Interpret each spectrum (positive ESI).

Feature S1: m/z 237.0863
79.021 / 21 | 101.023 / 59 C4H5O3+ loss of C7H8N2O | 117.054 / 28 | 119.033 / 209 C4H7O4+ loss of C7H6N2 | 146.059 / 333 C9H8NO+ loss of C2H5NO3 | 159.064 / 1000 C7H11O4+ loss of C4H2N2 | 219.075 / 76 C11H11N2O3+ loss of H2O | 219.113 / 36 | 237.088 / 360 precursor
Annotation: Composition C11H13N2O4+; not identified further. It comes off at 1.0 min.
Possible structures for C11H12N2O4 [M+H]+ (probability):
  3-(3-hydroxy-2-oxo-2,3-dihydro-1H-indol-3-yl)-alanine, NC(CC1(O)C(=O)Nc2ccccc21)C(=O)O (0.13)
  not listed (0.87)

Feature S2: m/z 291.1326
133.100 / 24 C10H13+ loss of C5H6N2O4 | 168.101 / 41 C9H14NO2+ loss of C6H5NO2 | 169.104 / 50 | 228.101 / 20 C14H14NO2+ loss of CH5NO2 | 230.116 / 42 C14H16NO2+ loss of CH3NO2 | 245.128 / 273 C14H17N2O2+ loss of CH2O2 | 246.111 / 81 C14H16NO3+ loss of CH3NO | 247.144 / 19 | 259.107 / 29 C14H15N2O3+ loss of CH4O | 263.138 / 29 C14H19N2O3+ loss of CO | 273.085 / 21 | 273.122 / 349 C15H17N2O3+ loss of H2O | 274.106 / 183 C15H16NO4+ loss of NH3 | 291.133 / 1000 precursor
Annotation: Composition C15H19N2O4+; not identified further. It comes off at 3.4 min.

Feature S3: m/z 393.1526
283.130 / 41 C18H19O3+ loss of C2H6O5 | 287.123 / 44 | 301.142 / 40 C18H21O4+ loss of C2H4O4 | 315.119 / 43 C18H19O5+ loss of C2H6O3 | 329.137 / 63 C19H21O5+ loss of CH2O2 + H2O | 329.174 / 38 | 331.150 / 43 | 333.138 / 40 | 347.149 / 55 | 349.162 / 41 C19H25O6+ loss of CO2 | 361.133 / 74 | 375.141 / 142 C20H23O7+ loss of H2O | 375.184 / 65 | 393.150 / 1000 precursor
Annotation: Composition C20H25O8+; not identified further. It comes off at 4.8 min.

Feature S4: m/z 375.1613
347.130 / 38 C13H24NaO9+ loss of C2H4 | 348.134 / 5 | 375.161 / 1000 precursor
Annotation: C15H28NaO9+; most likely C15H28O9 as [M+Na]+. No structure assigned. Another ion of the same compound would help confirm this. It comes off at 5.0 min.

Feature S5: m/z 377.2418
149.106 / 23 | 175.122 / 28 C11H15N2+ | 299.126 / 19 | 313.141 / 23 | 317.138 / 24 | 327.205 / 156 C20H27N2O2+ loss of CH6O2 | 331.152 / 29 | 341.217 / 28 | 345.136 / 19 | 345.215 / 53 C20H29N2O3+ loss of CH4O | 359.149 / 39 | 359.231 / 632 C21H31N2O3+ loss of H2O | 360.236 / 39 | 377.241 / 1000 precursor
Annotation: Ion formula probably C21H33N2O4+. It comes off at 5.4 min.

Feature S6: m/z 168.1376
83.085 / 6 C6H11+ loss of C4H7NO | 86.059 / 68 C4H8NO+ loss of C6H10 | 153.069 / 11 | 168.137 / 1000 precursor
Annotation: Composition C10H18NO+; not identified further. It comes off at 5.7 min.

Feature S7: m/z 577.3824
170.153 / 35 C10H20NO+ | 437.298 / 42 C24H41N2O5+ loss of C8H12O2 | 438.298 / 6 | 461.334 / 13 C27H45N2O4+ loss of C5H8O3 | 541.361 / 18 C32H49N2O5+ loss of 2 H2O | 542.357 / 6 | 559.370 / 243 C32H51N2O6+ loss of H2O | 560.374 / 50 | 577.382 / 1000 precursor
Annotation: Ion formula probably C32H53N2O7+. It comes off at 6.8 min.

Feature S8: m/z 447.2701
81.069 / 20 | 121.101 / 21 | 123.080 / 25 | 133.100 / 43 C10H13+ | 135.080 / 21 | 145.101 / 26 | 159.116 / 26 | 161.095 / 23 | 205.122 / 24 | 235.129 / 1000 C12H20NaO3+ | 369.205 / 22 | 387.176 / 28 | 403.207 / 21 | 429.230 / 33
Annotation: Composition C24H40NaO6+; not identified further. It comes off at 7.5 min.

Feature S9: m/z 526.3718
89.059 / 44 | 102.054 / 282 C4H8NO2+ | 115.038 / 67 C5H7O3+ | 117.053 / 48 C5H9O3+ | 133.084 / 50 | 183.173 / 93 C12H23O+ | 225.183 / 55 C14H25O2+ | 233.100 / 54 C10H17O6+ | 237.111 / 94 C13H17O4+ | 238.114 / 109 | 255.157 / 173 C14H23O4+ | 266.210 / 122 C16H28NO2+ | 508.360 / 801 C29H50NO6+ loss of H2O | 526.373 / 1000 precursor
Annotation: Ion formula probably C29H52NO7+. It comes off at 8.4 min.

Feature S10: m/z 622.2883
156.101 / 53 | 432.264 / 48 | 488.287 / 48 | 506.300 / 185 | 507.303 / 53 | 518.381 / 51 | 524.310 / 1000 C36H40F2N+ loss of H3PO4 | 525.314 / 280 | 530.241 / 23 | 578.402 / 53 | 586.262 / 28 | 604.276 / 89 C36H41F2NO3P+ loss of H2O | 605.280 / 30 | 622.281 / 319 precursor
Annotation: Formula C36H42F2NO4P ([M+H]+), rings plus double bonds: 16. No structure assigned. It comes off at 9.3 min.

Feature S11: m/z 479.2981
93.069 / 58 C7H9+ | 95.085 / 86 C7H11+ | 107.084 / 61 C8H11+ | 109.100 / 128 C8H13+ | 121.100 / 67 C9H13+ | 123.116 / 78 C9H15+ | 135.079 / 64 C9H11O+ | 145.100 / 70 C11H13+ | 151.111 / 67 C10H15O+ | 161.095 / 59 C11H13O+ | 193.158 / 81 C13H21O+ | 353.213 / 82 | 461.262 / 58 | 479.295 / 1000 precursor
Annotation: Composition C27H43O7+; not identified further. It comes off at 9.4 min.
Possible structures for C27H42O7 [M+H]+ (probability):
  CC=CCCC1CC=CC(O)C(C)(C)C(=O)C(C)C=C(C)C2(C)CC(O)CC(O)(CC(=O)O1)O2 (0.08)
  20,21-didehydroacutiphycin, CC=CCCC1CC=C(C)C(O)C(C)(C)C(=O)C(C)C=C(C)C2CC(O)CC(O)(CC(=O)O1)O2 (0.06)
  not listed (0.86)

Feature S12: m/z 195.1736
89.059 / 10 | 95.085 / 8 C7H11+ loss of C6H12O | 97.064 / 31 C6H9O+ loss of C7H14 | 107.085 / 11 C8H11+ loss of C5H12O | 111.080 / 23 C7H11O+ loss of C6H12 | 121.100 / 13 C9H13+ loss of C4H10O | 125.095 / 16 C8H13O+ loss of C5H10 | 135.116 / 12 C10H15+ loss of C3H8O | 139.074 / 8 | 139.111 / 11 C9H15O+ loss of C4H8 | 167.071 / 7 | 177.163 / 10 C13H21+ loss of H2O | 180.092 / 9 | 195.173 / 1000 precursor
Annotation: Composition C13H23O+; not identified further. It comes off at 9.5 min.

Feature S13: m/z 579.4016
95.085 / 253 C7H11+ | 121.100 / 256 C9H13+ | 129.054 / 287 C6H9O3+ | 133.100 / 351 C10H13+ | 147.116 / 259 C11H15+ | 159.116 / 273 C12H15+ | 173.131 / 262 C13H17+ | 213.162 / 458 C16H21+ | 215.178 / 383 C16H23+ | 231.173 / 322 C16H23O+ | 239.178 / 297 C18H23+ | 257.189 / 360 C18H25O+ | 487.354 / 373 C34H47O2+ loss of C3H8O3 | 579.403 / 1000 precursor
Annotation: Formula only (level 4): ion C37H55O5+; adduct uncertain. It comes off at 10.8 min.

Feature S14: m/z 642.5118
57.069 / 87 C4H9+ | 71.085 / 217 C5H11+ | 73.064 / 60 C4H9O+ | 83.085 / 41 C6H11+ | 85.100 / 171 C6H13+ | 87.043 / 73 C4H7O2+ | 89.059 / 1000 C4H9O2+ | 97.100 / 63 C7H13+ | 107.069 / 73 C4H11O3+ | 117.090 / 83 C6H13O2+ | 130.085 / 60 | 131.069 / 36 | 133.085 / 875 C6H13O3+ | 177.111 / 206 C8H17O4+
Annotation: Composition C33H72NO10+; not identified further. Class: Organooxygen compounds. It comes off at 10.9 min.

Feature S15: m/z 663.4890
68.041 / 13 | 83.883 / 17 | 91.991 / 13 | 142.017 / 15 | 296.285 / 13 | 421.264 / 189 C21H38N2NaO5+ | 435.280 / 230 C22H40N2NaO5+ | 439.202 / 22 | 495.263 / 147 | 551.322 / 52 | 576.453 / 94 | 645.473 / 25 | 647.122 / 15 | 663.488 / 1000 precursor
Annotation: C36H68N2NaO7+; most likely C36H68N2O7 as [M+Na]+. No structure assigned. It comes off at 12.5 min.
Possible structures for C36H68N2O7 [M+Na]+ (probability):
  CC(C)CCCCCCCCCCCC(=O)OC(CCCCCCCCCCC(C)C)CC(=O)NCC(=O)NC(CO)C(=O)O (0.22)
  CC(C)CCCCCCCCCCCC(CC(=O)NCC(=O)NC(CO)C(=O)O)OC(=O)CCCCCCCCCCC(C)C (in silico) (0.13)
  CCCCCCCCCCCCCC(=O)OC(CCCCCCCC)CCCCCCCC(=O)NCC(=O)NC(CO)C(=O)O (0.08)
  Topostin D (D640), CCCCCCCCCCCCCC(CC(=O)NCC(=O)NC(CO)C(=O)O)OC(=O)CCCCCCCCCCCC(C)C (0.05)
  not listed (0.52)

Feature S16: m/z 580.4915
81.070 / 52 C6H9+ | 90.054 / 1000 C3H8NO2+ | 95.085 / 47 C7H11+ | 97.101 / 42 C7H13+ | 121.100 / 87 C9H13+ | 135.116 / 78 C10H15+ | 149.132 / 57 C11H17+ | 233.225 / 127 C17H29+ | 251.235 / 72 C17H31O+ | 280.262 / 131 C18H34NO+ | 308.255 / 62 C19H34NO2+ | 340.282 / 600 C20H38NO3+ | 358.293 / 84 C20H40NO4+ | 580.494 / 243 precursor
Annotation: Composition C35H66NO5+; not identified further. Class: Carboxylic acids and derivatives. It comes off at 13.5 min.

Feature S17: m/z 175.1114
57.079 / 9 | 105.069 / 20 C8H9+ loss of C4H6O | 114.848 / 8 | 119.084 / 24 C9H11+ loss of C3H4O | 133.063 / 14 C9H9O+ loss of C3H6 | 133.101 / 21 C10H13+ loss of C2H2O | 147.043 / 21 | 147.080 / 70 C10H11O+ loss of C2H4 | 147.116 / 23 C11H15+ loss of CO | 157.100 / 26 C12H13+ loss of H2O | 160.088 / 23 C11H12O+• | 164.931 / 12 | 169.064 / 23 | 175.111 / 1000 precursor
Annotation: Composition C12H15O+; not identified further. It comes off at 15.2 min.

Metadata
Source given for the study: environmental samples
Acquired on: LTQ Orbitrap Elite
Study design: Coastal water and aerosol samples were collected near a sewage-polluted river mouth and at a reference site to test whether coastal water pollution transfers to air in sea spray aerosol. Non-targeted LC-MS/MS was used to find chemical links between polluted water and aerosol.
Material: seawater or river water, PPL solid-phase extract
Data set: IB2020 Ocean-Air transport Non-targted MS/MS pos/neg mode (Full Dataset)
Tags: Non-targted MS/MS, DOM, Aerosols, Anthropogenic pollution
